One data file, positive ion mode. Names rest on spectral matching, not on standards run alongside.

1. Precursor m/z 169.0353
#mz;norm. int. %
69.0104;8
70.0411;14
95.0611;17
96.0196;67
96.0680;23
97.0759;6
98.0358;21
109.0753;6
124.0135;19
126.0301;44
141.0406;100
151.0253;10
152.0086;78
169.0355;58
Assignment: Losses: H2O (water) to 151.0253, CO (carbon monoxide) to 141.0406. Formula C5H4N4O3, ion [M+H]+. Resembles Uric acid (c1(=O)[nH]c2[nH]c(=O)[nH]c(=O)c2[nH]1) but not peak for peak; possibly an isomer. Belongs to Organoheterocyclic compounds > Imidazopyrimidines. Retention time: 20 s.

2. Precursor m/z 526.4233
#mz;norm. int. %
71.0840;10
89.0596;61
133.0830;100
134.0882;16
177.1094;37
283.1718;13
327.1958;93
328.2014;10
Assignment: Main product ions: 327.1958 C21H27O3+, 283.1718 C19H23O2+, 71.0840 C5H11+. C34H55NO3, [M+H]+, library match (level 2). SMILES O=C(CCC(C)C1CCC2C3C(O)CC4CC(O)CCC4(C)C3CCC12C)NC12CC3CC(CC(C3)C1)C2. Retention time: 454 s.

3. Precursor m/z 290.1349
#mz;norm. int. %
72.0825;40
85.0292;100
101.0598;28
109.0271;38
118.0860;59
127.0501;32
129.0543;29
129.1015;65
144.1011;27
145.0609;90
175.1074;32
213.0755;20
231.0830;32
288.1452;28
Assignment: Fragment formulas: 145.0609 C5H9N2O3+, 129.1015 C6H13N2O+, 85.0292 C4H5O2+. C11H20N3O6+; most likely C11H19N3O6 as [M+H]+. No structure assigned. Retention time: 26 s.
Possible structures for C11H19N3O6 [M+H]+ (probability): 0.08 Asp-Gly-Val, CC(C)C(NC(=O)CNC(=O)C(N)CC(=O)O)C(=O)O; 0.03 CC(C)C(NC(=O)CNC(=O)CC(N)C(=O)O)C(=O)O (in silico); 0.89 none of these

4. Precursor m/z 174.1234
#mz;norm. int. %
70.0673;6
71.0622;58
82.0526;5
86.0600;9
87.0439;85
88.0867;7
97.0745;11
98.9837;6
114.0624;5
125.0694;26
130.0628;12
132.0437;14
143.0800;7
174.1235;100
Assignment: Peaks explained: 87.0439 C4H7O2+, 71.0622 C3H7N2+. C7H16N3O2+; most likely C7H15N3O2 as [M+H]+. No structure assigned. Class: Carboxylic acids and derivatives. Retention time: 22 s.

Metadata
Source: Homo sapiens
Mass spectrometer: impact
Study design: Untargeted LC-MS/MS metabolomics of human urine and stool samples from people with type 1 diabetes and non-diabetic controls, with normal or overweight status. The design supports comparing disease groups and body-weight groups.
Run details: clinical group: type 1 diabetes; method: C18 RP-UHPLC, positive mode, Bruker Maxis Impact; material: Urine
Study: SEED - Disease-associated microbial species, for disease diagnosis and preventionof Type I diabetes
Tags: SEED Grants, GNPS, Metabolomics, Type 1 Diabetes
